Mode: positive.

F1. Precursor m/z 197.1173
strong (>30%): 179.1068 [C11H15O2+] 197.1173 [C11H17O3+ precursor] 135.1169 [C10H15+] 133.1013 [C10H13+] 107.0856 [C8H11+]
medium (5-30%): 161.0963 [C11H13O+] 93.0700 [C7H9+] 137.0962 [C9H13O+] 119.0856 [C9H11+] 105.0700 [C8H9+] 151.1119 [C10H15O+] 109.1013 [C8H13+] 95.0492 [C6H7O+]
weak (<5%): 91.0543 [C7H7+]
Interpretation: [M+H]+, C11H16O3, C1(=O)C=C2C(C)(C)CC(O)CC2(C)O1, Loliolide [level 2]. Observed at 411 s.

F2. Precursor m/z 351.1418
strong (>30%): 351.1419 [C16H24NaO7+ precursor] 291.1201 [C14H20NaO5+]
weak (<5%): 109.0650 [C7H9O+] 235.1330 [C14H19O3+] 319.0840 151.0759 [C9H11O2+] 115.0394 [C5H7O3+] 123.0807 [C8H11O+] 155.1070 [C9H15O2+] 333.1693 107.0856 [C8H11+] 89.0598 [C4H9O2+] 81.0702 [C6H9+] 211.0965 [C11H15O4+]
Interpretation: Ion C16H24NaO7+, likely [M+Na]+ of C16H24O7; structure open. (p = 0.93). Observed at 412 s.

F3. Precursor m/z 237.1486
strong (>30%): 237.1486 [C14H21O3+ precursor] 179.1068 [C11H15O2+] 159.1171 [C12H15+] 137.0962 [C9H13O+]
medium (5-30%): 177.1276 [C12H17O+] 123.0805 [C8H11O+] 219.1383 [C14H19O2+] 135.1170 [C10H15+] 161.0962 [C11H13O+] 181.0861 [C10H13O3+] 119.0856 [C9H11+] 163.0757 [C10H11O2+] 131.0857 [C10H11+] 107.0856 [C8H11+]
Interpretation: Ion C14H21O3+, likely [M+H]+ of C14H20O3; structure open. (p = 0.86). Observed at 413 s.
Possible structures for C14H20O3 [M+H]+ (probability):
- CC(=O)C=C(C)C12OOC(C=C1C)CC2(C)C 0.39
- CC(=O)C=C(C)C12OC1(C)C1OC1CC2(C)C 0.07
- CC(=O)C=CC12OC1(C)C1(CCC2(C)C)CO1 0.05
- other 0.49

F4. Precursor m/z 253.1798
strong (>30%): 253.1799 [C15H25O3+ precursor] 235.1695 [C15H23O2+] 179.1068 [C11H15O2+]
medium (5-30%): 197.1173 [C11H17O3+] 153.0911 [C9H13O2+] 191.1432 [C13H19O+] 151.0755 [C9H11O2+] 119.0856 [C9H11+] 217.1589 [C15H21O+] 125.0961 [C8H13O+] 95.0492 [C6H7O+] 97.0649 [C6H9O+] 107.0856 [C8H11+] 101.0598 [C5H9O2+]
Interpretation: Ion C15H25O3+, likely [M+H]+ of C15H24O3; structure open. (p = 0.97). Observed at 413 s.

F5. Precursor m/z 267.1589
strong (>30%): 151.0755 [C9H11O2+] 267.1586 [C15H23O4+ precursor] 249.1485 [C15H21O3+] 193.0860 [C11H13O3+] 189.1276 [C13H17O+] 139.0756 [C8H11O2+] 231.1383 [C15H19O2+] 123.0804 [C8H11O+]
medium (5-30%): 121.1014 [C9H13+] 211.0967 [C11H15O4+] 119.0856 [C9H11+] 109.1013 [C8H13+] 203.1433 [C14H19O+] 213.1269 [C15H17O+]
Interpretation: The ion is C15H23O4+. (p = 1.00). Observed at 416 s.

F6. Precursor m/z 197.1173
strong (>30%): 179.1068 [C11H15O2+] 197.1172 [C11H17O3+ precursor] 135.1169 [C10H15+] 133.1012 [C10H13+] 107.0856 [C8H11+] 161.0963 [C11H13O+]
medium (5-30%): 93.0699 [C7H9+] 137.0962 [C9H13O+] 105.0699 [C8H9+] 151.1119 [C10H15O+] 119.0856 [C9H11+] 109.1012 [C8H13+]
weak (<5%): 95.0492 [C6H7O+] 121.0648 [C8H9O+]
Interpretation: C11H16O3, seen as [M+H]+. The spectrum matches Loliolide, CC1(C)CC(O)CC2(C)OC(=O)C=C12 (MSI level 2). Class: Organoheterocyclic compounds / Benzofurans. Co-elutes with F4, which gives this ion as a fragment: possibly formed in the source. Observed at 417 s.

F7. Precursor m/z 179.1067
strong (>30%): 121.0648 [C8H9O+] 137.0962 [C9H13O+] 91.0543 [C7H7+] 179.1068 [C11H15O2+ precursor] 119.0856 [C9H11+] 133.1012 [C10H13+] 105.0700 [C8H9+] 109.1013 [C8H13+] 107.0856 [C8H11+]
medium (5-30%): 93.0700 [C7H9+] 95.0856 [C7H11+] 161.0963 [C11H13O+] 95.0492 [C6H7O+] 83.0493 [C5H7O+]
Interpretation: The ion is C11H15O2+. (p = 1.00). Observed at 418 s.

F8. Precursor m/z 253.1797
strong (>30%): 253.1798 [C15H25O3+ precursor] 235.1694 [C15H23O2+]
medium (5-30%): 179.1067 [C11H15O2+] 197.1173 [C11H17O3+] 153.0911 [C9H13O2+] 151.0755 [C9H11O2+] 97.0648 [C6H9O+] 95.0492 [C6H7O+] 101.0598 [C5H9O2+] 125.0962 [C8H13O+] 119.0856 [C9H11+] 217.1589 [C15H21O+] 107.0856 [C8H11+]
weak (<5%): 167.1068 [C10H15O2+]
Interpretation: Ion C15H25O3+, likely [M+H]+ of C15H24O3; structure open. (p = 0.97). Observed at 421 s.

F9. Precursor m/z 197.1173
strong (>30%): 179.1069 [C11H15O2+] 197.1173 [C11H17O3+ precursor] 135.1169 [C10H15+] 107.0856 [C8H11+] 133.1013 [C10H13+] 161.0963 [C11H13O+]
medium (5-30%): 93.0700 [C7H9+] 105.0700 [C8H9+] 119.0856 [C9H11+] 137.0963 [C9H13O+] 151.1120 [C10H15O+] 109.1013 [C8H13+]
weak (<5%): 95.0492 [C6H7O+] 91.0543 [C7H7+]
Interpretation: [M+H]+, C11H16O3, CC1(C)CC(O)CC2(C)OC(=O)C=C12, Loliolide [level 2]. Belongs to Organoheterocyclic compounds / Benzofurans. Co-elutes with F8, which gives this ion as a fragment: possibly formed in the source. Observed at 423 s.

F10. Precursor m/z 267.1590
strong (>30%): 267.1580 [C15H23O4+ precursor] 169.0861 [C9H13O3+] 249.1486 [C15H21O3+] 193.0861 [C11H13O3+] 151.0755 [C9H11O2+] 209.1173 [C12H17O3+] 109.0648 [C7H9O+]
medium (5-30%): 189.1275 [C13H17O+] 231.1385 [C15H19O2+] 123.0805 [C8H11O+] 121.1011 [C9H13+] 107.0856 [C8H11+] 163.1118 [C11H15O+] 207.1384 [C13H19O2+]
Interpretation: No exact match. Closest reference: parthenolide, C=C1C(=O)OC2C1CCC(C)=CCCC1(C)OC21 ([M+H]+ 249.1485), shifted by +18.0106 (+H2O). Ion formula C15H23O4+. Treat the relationship as a lead only. Observed at 425 s.

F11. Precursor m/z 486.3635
strong (>30%): 103.0754 [C5H11O2+] 117.0911 [C6H13O2+] 161.1174 [C8H17O3+]
medium (5-30%): 219.1594 [C11H23O4+] 175.1330 [C9H19O3+] 101.0598 [C5H9O2+] 115.0755 [C6H11O2+] 131.0704 [C6H11O3+] 469.3393 447.3473 117.0545 [C5H9O3+] 233.1741 [C12H25O4+]
weak (<5%): 277.2000 295.2117
Interpretation: Ion C23H52NO9+, likely [M+NH4]+ of C23H48O9; structure open. (p = 0.99). Observed at 428 s.

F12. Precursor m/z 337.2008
strong (>30%): 235.1329 [C14H19O3+] 337.2006 [C19H29O5+ precursor] 97.0284 [C5H5O2+] 151.0754 [C9H11O2+]
medium (5-30%): 207.1380 [C13H19O2+] 189.1273 [C13H17O+] 305.1740 [C18H25O4+] 129.0545 [C6H9O3+] 175.1117 [C12H15O+]
weak (<5%): 191.1430 [C13H19O+] 217.1227 179.0703 319.1898
Interpretation: The ion is C19H29O5+. (p = 1.00). Observed at 429 s.

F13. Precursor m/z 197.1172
strong (>30%): 179.1067 [C11H15O2+] 197.1172 [C11H17O3+ precursor] 135.1168 [C10H15+] 133.1012 [C10H13+] 107.0855 [C8H11+]
medium (5-30%): 161.0962 [C11H13O+] 93.0699 [C7H9+] 137.0961 [C9H13O+] 105.0699 [C8H9+] 121.0648 [C8H9O+] 119.0856 [C9H11+] 151.1118 [C10H15O+] 123.0803 [C8H11O+] 109.1012 [C8H13+]
Interpretation: [M+H]+, C11H16O3, CC1(C)CC(O)CC2(C)OC(=O)C=C12, Loliolide [level 2] A positional isomer or stereoisomer could give the same spectrum. Compound class: Organoheterocyclic compounds / Benzofurans. Observed at 429 s.

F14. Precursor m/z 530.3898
strong (>30%): 103.0754 [C5H11O2+] 89.0598 [C4H9O2+] 117.0910 [C6H13O2+] 161.1174 [C8H17O3+]
medium (5-30%): 147.1016 [C7H15O3+] 101.0598 [C5H9O2+] 175.1333 [C9H19O3+] 205.1438 [C10H21O4+] 219.1591 [C11H23O4+] 115.0754 [C6H11O2+] 447.3468 513.3614 117.0547 [C5H9O3+] 131.0705 [C6H11O3+]
Interpretation: Ion C25H56NO10+, likely [M+NH4]+ of C25H52O10; structure open. (p = 0.97). Observed at 430 s.

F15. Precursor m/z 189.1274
strong (>30%): 189.1272 [C13H17O+ precursor] 171.1167 [C13H15+]
medium (5-30%): 156.0934 [C12H12+•] 145.1011 [C11H13+] 147.1167 [C11H15+] 159.1168 [C12H15+] 119.0854 [C9H11+] 174.1038
weak (<5%): 105.0698 [C8H9+] 147.0804 [C10H11O+] 143.0855 [C11H11+] 133.1010 [C10H13+] 131.0854 [C10H11+] 133.0647
Interpretation: The ion is C13H17O+. (p = 1.00). Observed at 431 s.

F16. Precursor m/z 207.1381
strong (>30%): 85.0285 [C4H5O2+] 123.1168 [C9H15+]
medium (5-30%): 207.1381 [C13H19O2+ precursor] 147.1169 [C11H15+] 189.1274 [C13H17O+] 149.0962 [C10H13O+] 109.0648 [C7H9O+] 121.1012 [C9H13+] 137.0962 [C9H13O+] 85.0649 [C5H9O+] 81.0701 [C6H9+] 123.0806 [C8H11O+] 119.0856 [C9H11+]
weak (<5%): 107.0856 [C8H11+]
Interpretation: The ion is C13H19O2+. (p = 1.00). Observed at 431 s.

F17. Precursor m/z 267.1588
strong (>30%): 123.1168 [C9H15+] 85.0285 [C4H5O2+]
medium (5-30%): 207.1381 [C13H19O2+] 125.0597 [C7H9O2+] 121.1012 [C9H13+] 81.0701 [C6H9+] 267.1584 [C15H23O4+ precursor] 149.0962 [C10H13O+] 161.1326 [C12H17+] 189.1275 [C13H17O+]
weak (<5%): 109.1013 151.0755 95.0856
Interpretation: The ion is C15H23O4+. (p = 1.00). Observed at 432 s.

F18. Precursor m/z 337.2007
strong (>30%): 235.1330 [C14H19O3+] 337.2007 [C19H29O5+ precursor] 97.0285 [C5H5O2+] 151.0755 [C9H11O2+]
medium (5-30%): 207.1381 [C13H19O2+] 305.1742 [C18H25O4+] 189.1274 [C13H17O+] 129.0546 [C6H9O3+] 175.1118 [C12H15O+]
weak (<5%): 191.1430 [C13H19O+] 217.1227 179.0703 319.1900 161.0963
Interpretation: The ion is C19H29O5+. (p = 1.00). Observed at 435 s.

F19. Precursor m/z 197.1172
strong (>30%): 179.1068 [C11H15O2+] 197.1173 [C11H17O3+ precursor] 135.1169 [C10H15+] 133.1012 [C10H13+] 107.0856 [C8H11+]
medium (5-30%): 161.0963 [C11H13O+] 93.0700 [C7H9+] 105.0700 [C8H9+] 137.0962 [C9H13O+] 151.1120 [C10H15O+] 109.1013 [C8H13+] 119.0856 [C9H11+] 121.0649 [C8H9O+]
weak (<5%): 95.0492 [C6H7O+]
Interpretation: Neutral formula C11H16O3 ([M+H]+); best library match Loliolide, SMILES CC1(C)CC(O)CC2(C)OC(=O)C=C12. Observed at 435 s.

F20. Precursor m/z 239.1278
strong (>30%): 179.1066 [C11H15O2+] 161.0961 [C11H13O+] 133.1011 [C10H13+]
medium (5-30%): 107.0855 [C8H11+] 135.1167 [C10H15+] 93.0699 [C7H9+] 239.1277 [C13H19O4+ precursor] 121.0648 [C8H9O+] 105.0699 [C8H9+]
weak (<5%): 151.1118
Interpretation: The ion is C13H19O4+. (p = 1.00). Observed at 435 s.

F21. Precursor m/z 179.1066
strong (>30%): 179.1068 [C11H15O2+ precursor] 133.1013 [C10H13+] 161.0963 [C11H13O+] 107.0856 [C8H11+]
medium (5-30%): 93.0700 [C7H9+] 105.0700 [C8H9+] 121.0648 [C8H9O+] 91.0543 [C7H7+] 119.0856 [C9H11+]
weak (<5%): 135.1169 [C10H15+] 137.0598 [C8H9O2+] 137.0963 [C9H13O+] 109.1013 95.0492
Interpretation: The ion is C11H15O2+. Possibly formed in the source. (p = 1.00). Observed at 436 s.

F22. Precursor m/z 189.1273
strong (>30%): 189.1274 [C13H17O+ precursor] 171.1169 [C13H15+]
medium (5-30%): 156.0935 [C12H12+•] 145.1012 [C11H13+] 147.1168 [C11H15+] 159.1170 [C12H15+] 119.0856 [C9H11+] 174.1040 [C12H14O+•] 105.0699 [C8H9+]
weak (<5%): 147.0805 [C10H11O+] 143.0855 [C11H11+] 133.1012 [C10H13+] 131.0855 [C10H11+] 161.0959 [C11H13O+]
Interpretation: The ion is C13H17O+. (p = 1.00). Observed at 436 s.

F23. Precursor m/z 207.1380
strong (>30%): 207.1381 [C13H19O2+ precursor] 147.1169 [C11H15+] 189.1274 [C13H17O+] 85.0285 [C4H5O2+] 119.0856 [C9H11+]
medium (5-30%): 123.1168 [C9H15+] 105.0699 [C8H9+] 107.0856 [C8H11+] 121.1011 [C9H13+] 145.1012 [C11H13+] 156.0935 [C12H12+•] 147.0805 [C10H11O+] 149.0961 [C10H13O+] 123.0805 [C8H11O+]
Interpretation: The ion is C13H19O2+. (p = 1.00). Observed at 437 s.

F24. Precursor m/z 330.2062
strong (>30%): 330.2065 [C20H28NO3+ precursor] 312.1954 [C20H26NO2+]
medium (5-30%): 95.0492 [C6H7O+] 228.1386 [C15H18NO+] 280.1693 [C19H22NO+] 274.1438 [C16H20NO3+] 135.0806 [C9H11O+] 256.1336 [C16H18NO2+] 198.1277 [C14H16N+]
weak (<5%): 212.1434 [C15H18N+] 294.1845 [C20H24NO+] 210.1280 [C15H16N+] 262.1586 [C19H20N+] 160.1122 [C11H14N+]
Interpretation: The ion is C20H28NO3+. (p = 0.99). Observed at 437 s.

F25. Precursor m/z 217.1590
strong (>30%): 157.1015 [C12H13+] 119.0857 [C9H11+] 143.0856 [C11H11+] 173.1327 [C13H17+] 105.0700 [C8H9+] 133.1013 [C10H13+] 175.1119 [C12H15O+] 217.1590 [C15H21O+ precursor] 142.0780 [C11H10+•] 171.1171 [C13H15+] 199.1485 [C15H19+] 156.0938 [C12H12+•] 107.0858 [C8H11+] 91.0544 [C7H7+]
Interpretation: The ion is C15H21O+. (p = 1.00). Observed at 439 s.

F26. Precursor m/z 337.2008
strong (>30%): 235.1331 [C14H19O3+] 337.2012 [C19H29O5+ precursor] 97.0285 [C5H5O2+] 151.0755 [C9H11O2+]
medium (5-30%): 207.1382 [C13H19O2+] 189.1276 [C13H17O+] 305.1744 [C18H25O4+] 129.0547 [C6H9O3+] 175.1120 [C12H15O+] 319.2268
weak (<5%): 191.1432 [C13H19O+] 217.1228 [C14H17O2+] 179.0705 [C10H11O3+] 161.0964
Interpretation: The ion is C19H29O5+. (p = 1.00). Observed at 441 s.

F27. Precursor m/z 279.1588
strong (>30%): 279.1585 [C16H23O4+ precursor]
medium (5-30%): 237.1488 [C14H21O3+] 153.0547 [C8H9O3+] 101.0598 [C5H9O2+] 219.1380 [C14H19O2+] 97.0650 [C6H9O+] 102.0632 107.0858 [C8H11+]
weak (<5%): 261.1459 167.1071 [C10H15O2+] 149.0962 [C10H13O+] 153.0916 [C9H13O2+] 201.1279 [C14H17O+] 135.0807 [C9H11O+]
Interpretation: The ion is C16H23O4+. (p = 1.00). Observed at 444 s.

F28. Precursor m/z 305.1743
strong (>30%): 305.1740 [C18H25O4+ precursor] 245.1536 [C16H21O2+] 151.0755 [C9H11O2+]
medium (5-30%): 189.1274 [C13H17O+] 231.1018 [C14H15O3+] 207.1381 [C13H19O2+] 287.1641 [C18H23O3+] 189.0911 [C12H13O2+] 249.1119 [C14H17O4+] 123.0805 [C8H11O+] 161.0962 [C11H13O+] 149.0597 [C9H9O2+] 227.1429 [C16H19O+] 109.0649 [C7H9O+]
Interpretation: The ion is C18H25O4+. (p = 0.99). Observed at 446 s.

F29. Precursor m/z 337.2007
strong (>30%): 235.1328 [C14H19O3+] 337.2007 [C19H29O5+ precursor] 97.0284 [C5H5O2+] 151.0754 [C9H11O2+]
medium (5-30%): 207.1380 [C13H19O2+] 189.1273 [C13H17O+] 305.1740 [C18H25O4+] 129.0545 [C6H9O3+] 175.1117 [C12H15O+]
weak (<5%): 191.1429 [C13H19O+] 217.1226 [C14H17O2+] 179.0703 319.1900
Interpretation: The ion is C19H29O5+. (p = 1.00). Observed at 447 s.

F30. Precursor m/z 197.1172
strong (>30%): 179.1067 [C11H15O2+] 197.1172 [C11H17O3+ precursor] 135.1168 [C10H15+] 133.1012 [C10H13+] 107.0856 [C8H11+] 161.0962 [C11H13O+]
medium (5-30%): 109.1012 [C8H13+] 93.0699 [C7H9+] 137.0961 [C9H13O+] 105.0699 [C8H9+] 151.1119 [C10H15O+] 119.0855 [C9H11+]
weak (<5%): 95.0492 [C6H7O+] 121.0648 [C8H9O+]
Interpretation: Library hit: Loliolide; C11H16O3; [M+H]+; CC1(C)CC(O)CC2(C)OC(=O)C=C12. Observed at 448 s.

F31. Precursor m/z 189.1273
strong (>30%): 189.1275 [C13H17O+ precursor] 171.1169 [C13H15+]
medium (5-30%): 156.0935 [C12H12+•] 145.1013 [C11H13+] 147.1169 [C11H15+] 143.0856 [C11H11+] 161.0962 [C11H13O+] 119.0856 [C9H11+] 159.1172 [C12H15+] 105.0700 [C8H9+] 147.0805 [C10H11O+] 174.1041
weak (<5%): 131.0854 [C10H11+] 133.1015 [C10H13+]
Interpretation: The ion is C13H17O+. (p = 1.00). Observed at 448 s.

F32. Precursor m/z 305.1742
strong (>30%): 305.1740 [C18H25O4+ precursor] 151.0755 [C9H11O2+]
medium (5-30%): 287.1638 [C18H23O3+] 189.1275 [C13H17O+] 203.1069 [C13H15O2+] 207.1383 [C13H19O2+] 231.1018 [C14H15O3+] 161.0962 [C11H13O+] 245.1534 [C16H21O2+] 123.0805 [C8H11O+] 249.1122 [C14H17O4+] 189.0907 [C12H13O2+] 227.1431 [C16H19O+] 149.0603 [C9H9O2+]
Interpretation: The ion is C18H25O4+. (p = 0.99). Observed at 452 s.

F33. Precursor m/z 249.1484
strong (>30%): 147.0805 [C10H11O+] 249.1483 [C15H21O3+ precursor] 119.0856 [C9H11+]
medium (5-30%): 165.0548 [C9H9O3+] 231.1380 [C15H19O2+] 93.0699 [C7H9+] 189.1275 [C13H17O+] 203.1431 [C14H19O+] 175.0755 [C11H11O2+] 83.0493 [C5H7O+] 107.0856 [C8H11+] 95.0856 [C7H11+] 135.0806 [C9H11O+] 81.0701 [C6H9+]
Interpretation: The ion is C15H21O3+. (p = 1.00). Observed at 453 s.

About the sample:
Organism: Pseudo-nitzschia hasleana
Mass spectrometer: Q-Exactive
Preparation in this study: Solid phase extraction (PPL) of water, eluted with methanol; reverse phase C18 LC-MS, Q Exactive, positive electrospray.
Material: culture dissolved organic matter
Extract: unfiltered
Project: Pseudonitzschia Metabolomes
Tags: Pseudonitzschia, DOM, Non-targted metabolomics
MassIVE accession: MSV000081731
